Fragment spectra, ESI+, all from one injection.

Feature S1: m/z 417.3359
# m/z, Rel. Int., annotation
119.085, 100, C9H11+
381.316, 61, C27H41O+ (loss of 2 H2O)
169.101, 54, C13H13+
399.323, 44, 
145.102, 43, C11H13+
251.181, 42, 
225.165, 34, C17H21+ (loss of C10H24O3)
173.132, 26, C13H17+
363.304, 20, C27H39+ (loss of 3 H2O)
197.135, 19, 
159.117, 18, C12H15+
133.101, 18, C10H13+
157.101, 17, C12H13+
135.079, 17, 
271.202, 17, 
382.319, 16, 
107.084, 16, 
109.101, 16, C8H13+
143.084, 15, 
199.150, 14, 
213.165, 14, 
135.116, 13, C10H15+
171.119, 13, 
281.225, 13, 
253.194, 13, 
183.118, 12, C14H15+
325.253, 12, 
131.085, 12, C10H11+
229.158, 12, C16H21O+ (loss of C11H24O2)
299.238, 11, 
147.118, 11, 
252.182, 11, 
161.133, 11, C12H17+
223.147, 10, C17H19+ (loss of C10H26O3)
81.070, 10, C6H9+
211.150, 10, 
Interpretation: Ion formula C27H45O3+; adduct and structure open. Class: Steroids and steroid derivatives. Confidence 1.00. RT = 5.7 min

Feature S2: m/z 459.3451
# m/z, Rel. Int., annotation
285.243, 100, C17H33O3+ (loss of C12H14O)
187.147, 32, C14H19+
233.154, 27, C15H21O2+
286.244, 27, 
395.179, 22, 
201.164, 19, C15H21+
119.087, 16, 
189.162, 16, 
177.163, 15, C13H21+
377.170, 14, 
98.983, 13, 
137.058, 13, 
155.012, 13, 
163.149, 13, C12H19+
203.180, 12, C15H23+
161.129, 12, 
121.102, 12, C9H13+
317.196, 12, 
299.259, 11, C18H35O3+ (loss of C11H12O)
95.084, 10, 
109.099, 10, 
133.102, 10, C10H13+
183.064, 10, 
396.182, 9, 
457.323, 9, 
173.131, 9, 
413.191, 9, 
153.092, 9, 
318.205, 9, 
164.081, 9, 
123.043, 9, 
175.147, 8, 
188.149, 8, 
395.326, 8, 
145.101, 7, C11H13+
247.173, 7, 
Interpretation: C29H47O4+; most likely C29H46O4 as [M+H]+. No structure assigned. Confidence 0.92. RT = 5.9 min

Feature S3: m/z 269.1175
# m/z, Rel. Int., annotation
175.075, 100, C11H11O2+ (loss of C6H6O)
133.065, 37, C9H9O+ (loss of C8H8O2)
107.049, 19, C7H7O+ (loss of C10H10O2)
209.094, 16, 
162.068, 14, C10H10O2+•
147.082, 13, 
109.101, 10, 
212.082, 9, 
145.098, 8, 
269.116, 8, precursor
251.107, 8, C17H15O2+ (loss of H2O)
123.079, 8, 
121.064, 8, C8H9O+ (loss of C9H8O2)
134.067, 7, 
171.034, 7, 
176.076, 7, 
93.070, 6, C7H9+ (loss of C10H8O3)
119.085, 6, C9H11+ (loss of C8H6O3)
194.069, 6, 
139.008, 5, 
83.051, 5, 
163.070, 4, 
Interpretation: Ion formula C17H17O3+; adduct and structure open. Confidence 1.00. RT = 4.3 min.
Ranked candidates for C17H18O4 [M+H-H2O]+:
Diphenolic acid, CC(CCC(=O)O)(c1ccc(O)cc1)c1ccc(O)cc1 (30%)
not listed (70%)

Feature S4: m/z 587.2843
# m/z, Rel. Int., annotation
287.140, 100, C16H19N2O3+
305.150, 78, C16H21N2O4+
245.131, 21, 
146.059, 21, C7H6N4+•
283.143, 19, C17H19N2O2+
288.145, 14, 
123.042, 10, 
306.154, 9, 
255.146, 9, C11H19N4O3+
303.138, 7, C21H19O2+
197.077, 7, C5H13N2O6+
284.152, 7, 
147.063, 5, 
259.148, 5, C20H19+
257.129, 5, C15H17N2O2+
271.140, 5, C11H19N4O4+
237.111, 5, C13H17O4+
255.121, 5, 
329.157, 4, 
181.083, 4, C5H13N2O5+
209.077, 4, C6H13N2O6+
571.270, 4, 
150.091, 4, 
553.247, 4, 
137.059, 4, 
243.149, 4, 
281.128, 4, 
285.153, 3, 
269.138, 3, 
309.223, 3, 
101.069, 3, 
250.181, 3, 
289.152, 3, 
167.020, 3, 
341.156, 3, 
211.094, 3, 
Interpretation: C33H39N4O6+; most likely C33H38N4O6 as [M+H]+. No structure assigned. Confidence 0.95. RT = 4.9 min.
Ranked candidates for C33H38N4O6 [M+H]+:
CC=C1C(=Cc2[nH]c(C=c3[nH]c(=CC4=NC(=O)C(CC)=C4C)c(C)c3CCC(=O)O)c(CCC(=O)O)c2C)N=C(O)C1C (11%)
not listed (89%)

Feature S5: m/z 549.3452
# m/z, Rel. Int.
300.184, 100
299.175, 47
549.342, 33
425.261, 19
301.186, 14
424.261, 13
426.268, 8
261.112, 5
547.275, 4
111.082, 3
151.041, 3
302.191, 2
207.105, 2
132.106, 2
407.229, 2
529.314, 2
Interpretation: No annotation. RT = 4.5 min

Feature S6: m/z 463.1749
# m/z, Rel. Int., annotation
253.086, 100, C16H13O3+
133.064, 50, C9H9O+
279.101, 28, C18H15O3+ (loss of C9H12O4)
445.160, 24, 
107.050, 22, C7H7O+
254.089, 22, 
295.099, 21, 
427.152, 21, 
145.065, 15, C10H9O+
261.088, 13, 
409.142, 11, C27H21O4+ (loss of 3 H2O)
211.075, 10, C14H11O2+
225.088, 10, 
255.096, 9, 
134.067, 9, 
391.131, 9, C27H19O3+ (loss of H8O4)
399.167, 9, 
280.108, 8, 
296.101, 8, 
417.190, 8, 
446.163, 7, 
147.081, 7, C10H11O+
291.104, 7, 
183.075, 6, 
159.077, 6, 
392.137, 6, 
249.094, 6, 
343.162, 6, 
263.103, 6, 
428.161, 6, 
223.073, 6, 
355.086, 6, 
417.695, 6, 
237.084, 5, 
105.069, 5, C8H9+
364.679, 5, 
Interpretation: Ion formula C27H27O7+; adduct and structure open. Confidence 0.95. RT = 4.4 min

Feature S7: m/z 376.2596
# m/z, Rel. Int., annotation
376.260, 100, precursor
302.187, 37, C17H24N3O2+ (loss of C4H10O)
292.202, 32, C16H26N3O2+ (loss of C5H8O)
209.129, 17, C11H17N2O2+ (loss of C10H17NO)
293.187, 14, C16H25N2O3+ (loss of C5H9N)
275.176, 10, C16H23N2O2+ (loss of C5H11NO)
218.128, 7, C12H16N3O+ (loss of C9H18O2)
303.192, 6, 
208.145, 4, C11H18N3O+ (loss of C10H16O2)
358.248, 3, C21H32N3O2+ (loss of H2O)
126.055, 3, C6H8NO2+
210.112, 3, C11H16NO3+ (loss of C10H18N2)
125.072, 3, C6H9N2O+
276.179, 3, 
294.191, 3, 
210.128, 2, 
219.111, 2, 
219.131, 2, 
274.194, 2, 
191.114, 1, 
343.228, 1, 
304.191, 1, 
Interpretation: Ion formula C21H34N3O3+; adduct and structure open. Confidence 0.94. RT = 5.4 min

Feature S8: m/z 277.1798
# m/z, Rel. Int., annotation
137.059, 100, C8H9O2+ (loss of C9H16O)
109.064, 14, C7H9O+ (loss of C10H16O2)
81.071, 13, 
138.063, 12, 
151.077, 8, 
147.081, 8, C10H11O+ (loss of C7H14O2)
111.044, 7, C6H7O2+ (loss of C11H18O)
95.084, 7, 
149.097, 6, 
147.116, 5, C11H15+ (loss of C6H10O3)
135.082, 5, 
105.070, 5, C8H9+ (loss of C9H16O3)
107.088, 5, 
161.096, 5, C11H13O+ (loss of C6H12O2)
121.101, 4, C9H13+ (loss of C8H12O3)
175.114, 4, 
159.117, 4, C12H15+ (loss of C5H10O3)
161.130, 4, 
275.275, 3, 
120.087, 3, 
93.068, 3, 
91.054, 3, 
140.997, 3, 
Interpretation: Ion formula C17H25O3+; adduct and structure open. Confidence 1.00. RT = 5.9 min

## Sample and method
Species: Ceratotherium simum simum
Mass spectrometer: maXis
Study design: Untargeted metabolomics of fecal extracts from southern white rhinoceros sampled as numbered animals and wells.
Extract: methanol
Method: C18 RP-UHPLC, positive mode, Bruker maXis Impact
Material: feces
Data set: SD Zoo - TheWilds - Maxis
Tags: Rhino, fecal
